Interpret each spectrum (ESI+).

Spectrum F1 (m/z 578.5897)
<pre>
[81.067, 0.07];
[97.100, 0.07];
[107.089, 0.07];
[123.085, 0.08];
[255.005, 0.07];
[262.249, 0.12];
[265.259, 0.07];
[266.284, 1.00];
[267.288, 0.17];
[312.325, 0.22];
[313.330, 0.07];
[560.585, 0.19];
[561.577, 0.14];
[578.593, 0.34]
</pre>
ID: Composition C38H76NO2+; not identified further. Estimated probability 0.94. Observed at 9.7 min.
Assigned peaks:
578.593: C38H76NO2+ (precursor)
266.284: C18H36N+

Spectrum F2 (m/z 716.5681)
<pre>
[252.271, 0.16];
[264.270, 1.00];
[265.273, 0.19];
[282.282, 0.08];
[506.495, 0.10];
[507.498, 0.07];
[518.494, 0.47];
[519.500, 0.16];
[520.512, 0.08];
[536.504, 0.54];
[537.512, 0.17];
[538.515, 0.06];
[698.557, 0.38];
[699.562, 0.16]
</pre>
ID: C40H78NO9+; most likely C40H77NO9 as [M+H]+. No structure assigned. Estimated probability 0.99. Observed at 8.6 min.
Assigned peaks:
698.557: C40H76NO8+ (loss of H2O)
536.504: C34H66NO3+ (loss of C6H12O6)
518.494: C34H64NO2+ (loss of C6H14O7)
506.495: C33H64NO2+
264.270: C18H34N+

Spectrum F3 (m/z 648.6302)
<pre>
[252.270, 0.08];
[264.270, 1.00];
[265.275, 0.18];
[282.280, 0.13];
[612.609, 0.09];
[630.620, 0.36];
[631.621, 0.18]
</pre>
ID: Level 3: Cer 18:1;O2/24:1 | C42H81NO3 | [M+H]+. Observed at 9.5 min.
Assigned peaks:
630.620: C42H80NO2+ (loss of H2O)
612.609: C42H78NO+ (loss of 2 H2O)
282.280: C18H36NO+

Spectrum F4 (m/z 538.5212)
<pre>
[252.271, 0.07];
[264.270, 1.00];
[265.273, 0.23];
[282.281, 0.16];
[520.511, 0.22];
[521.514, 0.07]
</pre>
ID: Lipid: Cer 18:1;O2/16:0 (C34H67NO3, [M+H]+). Double-bond positions are not determined. Observed at 9.8 min.
Assigned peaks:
520.511: C34H66NO2+ (loss of H2O)
282.281: C18H36NO+
264.270: C18H34N+

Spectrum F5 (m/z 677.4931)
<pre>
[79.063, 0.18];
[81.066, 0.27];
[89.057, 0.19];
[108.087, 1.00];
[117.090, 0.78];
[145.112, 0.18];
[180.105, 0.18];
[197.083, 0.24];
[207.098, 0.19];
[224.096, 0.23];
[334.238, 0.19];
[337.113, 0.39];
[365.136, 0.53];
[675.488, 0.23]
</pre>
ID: No annotation. Observed at 7.9 min.

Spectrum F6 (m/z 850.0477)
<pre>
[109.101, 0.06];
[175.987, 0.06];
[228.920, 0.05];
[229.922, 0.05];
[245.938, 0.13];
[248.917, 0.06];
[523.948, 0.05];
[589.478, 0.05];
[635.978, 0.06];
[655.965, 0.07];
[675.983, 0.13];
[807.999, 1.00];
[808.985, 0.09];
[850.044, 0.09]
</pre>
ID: Unassigned. Observed at 7.7 min.

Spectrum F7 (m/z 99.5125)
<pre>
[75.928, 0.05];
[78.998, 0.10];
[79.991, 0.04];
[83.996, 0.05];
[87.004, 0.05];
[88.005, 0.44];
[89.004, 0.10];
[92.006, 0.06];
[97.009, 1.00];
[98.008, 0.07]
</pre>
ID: Unknown. Observed at 7.1 min.

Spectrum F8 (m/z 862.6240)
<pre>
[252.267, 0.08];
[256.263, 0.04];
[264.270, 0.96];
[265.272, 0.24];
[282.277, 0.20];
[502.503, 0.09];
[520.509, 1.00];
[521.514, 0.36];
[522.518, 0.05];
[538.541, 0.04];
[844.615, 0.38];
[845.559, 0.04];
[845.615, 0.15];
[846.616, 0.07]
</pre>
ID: C46H87NO13, seen as [M+H]+: Hex2Cer 18:1;O2/16:0. Observed at 8.4 min.
Assigned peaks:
844.615: C46H86NO12+ (loss of H2O)
520.509: C34H66NO2+
264.270: C18H34N+

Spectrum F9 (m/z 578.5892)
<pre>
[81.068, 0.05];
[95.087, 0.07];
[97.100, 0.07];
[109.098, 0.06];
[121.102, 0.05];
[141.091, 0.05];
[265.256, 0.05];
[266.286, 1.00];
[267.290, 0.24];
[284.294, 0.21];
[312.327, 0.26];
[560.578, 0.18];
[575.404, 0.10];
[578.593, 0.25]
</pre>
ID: Composition C38H76NO2+; not identified further. Estimated probability 1.00. Observed at 9.7 min.
Assigned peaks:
578.593: C38H76NO2+ (precursor)
560.578: C38H74NO+ (loss of H2O)
312.327: C20H42NO+
284.294: C18H38NO+
266.286: C18H36N+
141.091: C8H13O2+
Structure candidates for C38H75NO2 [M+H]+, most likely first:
N-[(E,2S,3R)-3-hydroxyoctadec-4-en-2-yl]icosanamide, CCCCCCCCCCCCCC=CC(O)C(C)NC(=O)CCCCCCCCCCCCCCCCCCC, p=0.22
other, p=0.78

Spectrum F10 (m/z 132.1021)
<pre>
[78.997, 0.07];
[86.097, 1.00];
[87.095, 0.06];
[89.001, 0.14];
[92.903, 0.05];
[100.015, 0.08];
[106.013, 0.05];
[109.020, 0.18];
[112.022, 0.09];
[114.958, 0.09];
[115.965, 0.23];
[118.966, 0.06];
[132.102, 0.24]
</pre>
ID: C6H14NO2+; most likely C6H13NO2 as [M+H]+. No structure assigned. Estimated probability 0.94. Observed at 7.5 min.
Assigned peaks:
132.102: C6H14NO2+ (precursor)
86.097: C5H12N+ (loss of CH2O2)
Structure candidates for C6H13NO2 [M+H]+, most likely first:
Leucine, CC(C)CC(N)C(=O)O, p=0.50
Isoleucine, CCC(C)C(N)C(=O)O, p=0.07
other, p=0.43

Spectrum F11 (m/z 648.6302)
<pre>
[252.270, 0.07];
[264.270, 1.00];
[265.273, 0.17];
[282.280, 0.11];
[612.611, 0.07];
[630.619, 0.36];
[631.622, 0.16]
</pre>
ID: Fragments are those of a ceramide. Mass fits Cer 18:1;O2/24:1, C42H81NO3, as [M+H]+. Observed at 9.5 min.
Assigned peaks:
630.619: C42H80NO2+ (loss of H2O)
612.611: C42H78NO+ (loss of 2 H2O)
282.280: C18H36NO+
252.270: C17H34N+

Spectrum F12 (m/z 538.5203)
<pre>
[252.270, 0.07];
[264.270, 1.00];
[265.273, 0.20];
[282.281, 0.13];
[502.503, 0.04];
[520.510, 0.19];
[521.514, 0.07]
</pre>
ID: ceramide; Cer 18:1;O2/16:0; C34H67NO3; [M+H]+. Observed at 9.8 min.
Assigned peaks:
520.510: C34H66NO2+ (loss of H2O)
282.281: C18H36NO+
264.270: C18H34N+
252.270: C17H34N+

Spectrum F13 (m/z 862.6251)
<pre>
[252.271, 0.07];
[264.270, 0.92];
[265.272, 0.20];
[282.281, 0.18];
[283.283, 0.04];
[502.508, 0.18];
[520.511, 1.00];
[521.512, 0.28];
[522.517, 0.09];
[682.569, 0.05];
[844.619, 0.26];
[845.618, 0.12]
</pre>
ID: [M+H]+ of Hex2Cer 18:1;O2/16:0, C46H87NO13; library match, given at the level the spectrum supports. Observed at 8.4 min.
Assigned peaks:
844.619: C46H86NO12+ (loss of H2O)
520.511: C34H66NO2+

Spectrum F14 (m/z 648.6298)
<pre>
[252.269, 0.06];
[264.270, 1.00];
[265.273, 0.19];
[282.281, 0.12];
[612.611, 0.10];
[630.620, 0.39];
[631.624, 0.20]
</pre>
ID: [M+H]+ of Cer 18:1;O2/24:1, C42H81NO3 (rule-based lipid annotation). Observed at 9.6 min.
Assigned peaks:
630.620: C42H80NO2+ (loss of H2O)
264.270: C18H34N+
252.269: C17H34N+

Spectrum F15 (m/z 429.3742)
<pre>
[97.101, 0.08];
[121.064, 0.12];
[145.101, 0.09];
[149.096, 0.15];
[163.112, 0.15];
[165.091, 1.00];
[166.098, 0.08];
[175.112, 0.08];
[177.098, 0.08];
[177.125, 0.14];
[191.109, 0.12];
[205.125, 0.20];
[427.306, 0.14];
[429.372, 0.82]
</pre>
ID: Composition C29H49O2+; not identified further. Estimated probability 0.99. Observed at 9.6 min.
Assigned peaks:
429.372: C29H49O2+ (precursor)
175.112: C12H15O+
165.091: C10H13O2+
163.112: C11H15O+
149.096: C10H13O+
145.101: C11H13+
97.101: C7H13+

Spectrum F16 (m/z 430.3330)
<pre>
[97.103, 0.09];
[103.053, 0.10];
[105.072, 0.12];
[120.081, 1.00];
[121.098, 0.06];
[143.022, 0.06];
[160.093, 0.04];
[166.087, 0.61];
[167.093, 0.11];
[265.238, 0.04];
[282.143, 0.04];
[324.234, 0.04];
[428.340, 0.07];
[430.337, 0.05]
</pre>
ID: Composition C27H44NO3+; not identified further. Estimated probability 1.00. Observed at 7.3 min.
Assigned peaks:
430.337: C27H44NO3+ (precursor)
166.087: C9H12NO2+
120.081: C8H10N+

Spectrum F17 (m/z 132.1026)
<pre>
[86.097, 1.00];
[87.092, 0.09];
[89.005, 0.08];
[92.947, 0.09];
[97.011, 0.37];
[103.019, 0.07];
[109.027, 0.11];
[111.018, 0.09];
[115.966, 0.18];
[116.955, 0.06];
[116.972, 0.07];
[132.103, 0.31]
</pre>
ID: C6H14NO2+; most likely C6H13NO2 as [M+H]+. No structure assigned. Estimated probability 0.95. Observed at 8.2 min.
Assigned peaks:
132.103: C6H14NO2+ (precursor)
86.097: C5H12N+ (loss of CH2O2)
Structure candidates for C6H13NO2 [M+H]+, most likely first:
Leucine, CC(C)CC(N)C(=O)O, p=0.50
Isoleucine, CCC(C)C(N)C(=O)O, p=0.07
other, p=0.43

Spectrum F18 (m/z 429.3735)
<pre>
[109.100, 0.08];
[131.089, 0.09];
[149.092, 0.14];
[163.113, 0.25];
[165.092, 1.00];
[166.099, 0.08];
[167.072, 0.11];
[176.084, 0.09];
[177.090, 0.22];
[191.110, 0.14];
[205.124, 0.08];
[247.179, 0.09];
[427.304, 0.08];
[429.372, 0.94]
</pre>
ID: Composition C29H49O2+; not identified further. Estimated probability 0.98. Observed at 9.1 min.
Assigned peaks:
429.372: C29H49O2+ (precursor)
165.092: C10H13O2+

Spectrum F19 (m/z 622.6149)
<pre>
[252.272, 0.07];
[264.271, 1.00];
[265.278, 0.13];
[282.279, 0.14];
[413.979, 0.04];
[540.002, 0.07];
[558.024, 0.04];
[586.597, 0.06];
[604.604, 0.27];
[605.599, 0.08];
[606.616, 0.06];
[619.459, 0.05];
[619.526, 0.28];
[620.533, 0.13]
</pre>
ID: Fragments are those of a ceramide. Mass fits Cer 18:1;O2/22:0, C40H79NO3, as [M+H]+. Observed at 9.4 min.
Assigned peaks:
604.604: C40H78NO2+ (loss of H2O)
282.279: C18H36NO+

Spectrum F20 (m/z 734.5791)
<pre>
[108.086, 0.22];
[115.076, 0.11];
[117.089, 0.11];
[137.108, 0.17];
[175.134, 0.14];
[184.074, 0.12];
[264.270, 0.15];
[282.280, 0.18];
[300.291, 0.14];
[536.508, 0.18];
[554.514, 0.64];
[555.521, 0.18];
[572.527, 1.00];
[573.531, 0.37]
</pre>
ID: C40H80NO10+; most likely C40H79NO10 as [M+H]+. No structure assigned. Estimated probability 0.95. Observed at 8.3 min.
Assigned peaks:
572.527: C34H70NO5+ (loss of C6H10O5)
554.514: C34H68NO4+ (loss of C6H12O6)
300.291: C18H38NO2+
282.280: C18H36NO+
175.134: C9H19O3+
115.076: C6H11O2+

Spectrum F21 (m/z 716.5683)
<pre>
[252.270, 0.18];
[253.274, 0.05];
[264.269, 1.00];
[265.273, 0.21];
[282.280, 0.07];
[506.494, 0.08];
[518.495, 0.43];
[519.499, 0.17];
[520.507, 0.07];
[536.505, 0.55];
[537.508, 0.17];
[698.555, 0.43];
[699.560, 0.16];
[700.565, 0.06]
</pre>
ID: C40H78NO9+; most likely C40H77NO9 as [M+H]+. No structure assigned. Estimated probability 0.99. Observed at 8.6 min.
Assigned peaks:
698.555: C40H76NO8+ (loss of H2O)
536.505: C34H66NO3+ (loss of C6H12O6)
518.495: C34H64NO2+ (loss of C6H14O7)
506.494: C33H64NO2+
282.280: C18H36NO+
264.269: C18H34N+

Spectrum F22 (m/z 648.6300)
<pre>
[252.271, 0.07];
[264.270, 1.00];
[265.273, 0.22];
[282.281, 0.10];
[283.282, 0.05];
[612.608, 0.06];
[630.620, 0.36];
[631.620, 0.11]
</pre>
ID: Lipid: Cer 18:1;O2/24:1 (C42H81NO3, [M+H]+). Observed at 9.4 min.
Assigned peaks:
630.620: C42H80NO2+ (loss of H2O)
612.608: C42H78NO+ (loss of 2 H2O)

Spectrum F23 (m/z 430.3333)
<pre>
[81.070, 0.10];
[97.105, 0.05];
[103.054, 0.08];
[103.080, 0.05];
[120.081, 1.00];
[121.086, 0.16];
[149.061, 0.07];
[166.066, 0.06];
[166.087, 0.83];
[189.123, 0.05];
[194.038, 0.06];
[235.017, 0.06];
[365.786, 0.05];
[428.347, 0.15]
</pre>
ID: Composition C27H44NO3+; not identified further. Estimated probability 1.00. Observed at 7.3 min.
Assigned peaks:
166.087: C9H12NO2+
166.066: C12H8N+
149.061: C9H9O2+
120.081: C8H10N+
103.054: C8H7+
81.070: C6H9+

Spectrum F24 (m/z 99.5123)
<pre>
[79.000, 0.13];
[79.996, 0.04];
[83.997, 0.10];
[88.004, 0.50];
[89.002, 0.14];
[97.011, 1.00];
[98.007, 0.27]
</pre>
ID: Unknown. Observed at 7.6 min.

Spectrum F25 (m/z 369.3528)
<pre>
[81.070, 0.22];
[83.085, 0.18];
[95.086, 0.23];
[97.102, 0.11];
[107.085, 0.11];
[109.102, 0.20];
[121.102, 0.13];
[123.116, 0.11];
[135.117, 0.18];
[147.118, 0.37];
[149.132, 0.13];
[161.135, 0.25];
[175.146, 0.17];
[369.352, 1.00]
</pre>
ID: Composition C27H45+; not identified further. Estimated probability 1.00. Observed at 9.5 min.
Assigned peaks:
369.352: C27H45+ (precursor)
149.132: C11H17+
147.118: C11H15+
135.117: C10H15+
123.116: C9H15+
121.102: C9H13+
109.102: C8H13+
107.085: C8H11+
95.086: C7H11+
83.085: C6H11+
81.070: C6H9+
Structure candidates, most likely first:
Cholestan-3-One, CC(C)CCCC(C)C1CCC2C3CCC4CC(=O)CCC4(C)C3CCC12C as [M+H-H2O]+, p=0.18
5-beta-cholestan-3-beta,6-beta-diol, CC(C)CCCC(C)C1CCC2C3CC(O)C4CC(O)CCC4(C)C3CCC12C as [M+H-2H2O]+, p=0.07
5beta-cholestane-3alpha,7alpha-diol, CC(C)CCCC(C)C1CCC2C3C(O)CC4CC(O)CCC4(C)C3CCC12C as [M+H-2H2O]+, p=0.06
5alpha-Hydroxycholesterol, CC(C)CCCC(C)C1CCC2C3CCC4(O)CC(O)CCC4(C)C3CCC12C as [M+H-2H2O]+, p=0.06
CC(C)CCCC(C)C1CCC2C3CCC4CC(O)CC(O)C4(C)C3CCC12C as [M+H-2H2O]+, p=0.05
other, p=0.58

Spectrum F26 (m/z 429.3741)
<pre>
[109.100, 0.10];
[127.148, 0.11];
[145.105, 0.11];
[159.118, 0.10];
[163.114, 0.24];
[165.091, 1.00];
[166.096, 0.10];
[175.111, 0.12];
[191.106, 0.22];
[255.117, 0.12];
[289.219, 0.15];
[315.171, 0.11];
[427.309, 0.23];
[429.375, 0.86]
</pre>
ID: Composition C29H49O2+; not identified further. Estimated probability 0.98. Observed at 9.1 min.
Assigned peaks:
429.375: C29H49O2+ (precursor)
191.106: C12H15O2+
165.091: C10H13O2+
127.148: C9H19+

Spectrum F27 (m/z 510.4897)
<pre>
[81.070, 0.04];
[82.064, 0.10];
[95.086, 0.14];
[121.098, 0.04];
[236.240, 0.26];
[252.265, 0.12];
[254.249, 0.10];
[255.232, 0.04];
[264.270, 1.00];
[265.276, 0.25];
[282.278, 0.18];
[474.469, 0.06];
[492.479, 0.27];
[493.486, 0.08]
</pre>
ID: ceramide; Cer 18:1;O2/14:0; C32H63NO3; [M+H]+. Observed at 9.2 min.
Assigned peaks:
492.479: C32H62NO2+ (loss of H2O)
474.469: C32H60NO+ (loss of 2 H2O)
264.270: C18H34N+
255.232: C16H31O2+
254.249: C16H32NO+
95.086: C7H11+
81.070: C6H9+

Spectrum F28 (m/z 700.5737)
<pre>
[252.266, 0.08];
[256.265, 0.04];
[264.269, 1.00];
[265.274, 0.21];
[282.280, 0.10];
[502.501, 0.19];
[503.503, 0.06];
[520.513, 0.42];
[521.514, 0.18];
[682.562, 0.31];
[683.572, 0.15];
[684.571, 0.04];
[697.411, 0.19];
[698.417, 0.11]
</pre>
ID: HexCer 18:1;O2/16:0, C40H77NO8, [M+H]+; hexosylceramide by its class-specific fragments. Double-bond positions are not determined. Observed at 8.8 min.
Assigned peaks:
682.562: C40H76NO7+ (loss of H2O)
502.501: C34H64NO+ (loss of C6H14O7)
282.280: C18H36NO+
264.269: C18H34N+

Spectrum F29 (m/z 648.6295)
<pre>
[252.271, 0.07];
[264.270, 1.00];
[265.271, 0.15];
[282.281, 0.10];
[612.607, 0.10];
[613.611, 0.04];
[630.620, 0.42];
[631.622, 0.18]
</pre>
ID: Head-group and chain ions give ceramide: Cer 18:1;O2/24:1, C42H81NO3, [M+H]+. Observed at 9.5 min.
Assigned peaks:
630.620: C42H80NO2+ (loss of H2O)
612.607: C42H78NO+ (loss of 2 H2O)
282.281: C18H36NO+

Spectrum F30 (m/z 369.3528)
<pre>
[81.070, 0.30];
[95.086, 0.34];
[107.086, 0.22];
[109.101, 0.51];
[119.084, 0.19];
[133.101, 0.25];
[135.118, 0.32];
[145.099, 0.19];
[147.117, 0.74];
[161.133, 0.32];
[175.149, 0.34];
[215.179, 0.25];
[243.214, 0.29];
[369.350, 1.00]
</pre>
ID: Composition C27H45+; not identified further. Class: Steroids and steroid derivatives. Estimated probability 1.00. Observed at 9.5 min.
Assigned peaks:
369.350: C27H45+ (precursor)
215.179: C16H23+ (loss of C11H22)
175.149: C13H19+ (loss of C14H26)
161.133: C12H17+
147.117: C11H15+
135.118: C10H15+
133.101: C10H13+
109.101: C8H13+
107.086: C8H11+
95.086: C7H11+
81.070: C6H9+

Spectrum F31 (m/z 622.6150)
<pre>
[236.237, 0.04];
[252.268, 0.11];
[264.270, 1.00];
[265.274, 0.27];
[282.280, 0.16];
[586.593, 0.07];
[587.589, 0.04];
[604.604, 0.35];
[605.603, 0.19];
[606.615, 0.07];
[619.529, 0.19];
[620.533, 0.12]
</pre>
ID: [M+H]+ of Cer 18:1;O2/22:0, C40H79NO3 (rule-based lipid annotation). Observed at 9.4 min.
Assigned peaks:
604.604: C40H78NO2+ (loss of H2O)
586.593: C40H76NO+ (loss of 2 H2O)
282.280: C18H36NO+
252.268: C17H34N+
236.237: C16H30N+

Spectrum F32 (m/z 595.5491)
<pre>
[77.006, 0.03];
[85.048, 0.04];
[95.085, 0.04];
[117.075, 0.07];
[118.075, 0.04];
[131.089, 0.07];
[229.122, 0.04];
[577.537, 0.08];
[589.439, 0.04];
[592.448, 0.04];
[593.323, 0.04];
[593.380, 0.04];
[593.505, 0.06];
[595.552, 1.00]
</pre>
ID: Unknown. Observed at 7.4 min.

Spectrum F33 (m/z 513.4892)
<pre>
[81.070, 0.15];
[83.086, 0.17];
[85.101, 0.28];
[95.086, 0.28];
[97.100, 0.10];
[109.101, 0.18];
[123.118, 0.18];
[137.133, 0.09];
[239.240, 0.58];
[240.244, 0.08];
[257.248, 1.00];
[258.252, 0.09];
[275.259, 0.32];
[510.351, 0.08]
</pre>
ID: Composition C32H65O4+; not identified further. Estimated probability 1.00. Observed at 7.2 min.
Assigned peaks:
275.259: C16H35O3+
257.248: C16H33O2+
137.133: C10H17+
123.118: C9H15+
109.101: C8H13+
97.100: C7H13+
95.086: C7H11+
85.101: C6H13+
83.086: C6H11+
81.070: C6H9+

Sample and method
Source: Homo sapiens
Instrument: maXis
Sample: material: stool; clinical group: vaginal birth; treatment: antibiotic use within <1 week; extract: 90% EtOH
Project: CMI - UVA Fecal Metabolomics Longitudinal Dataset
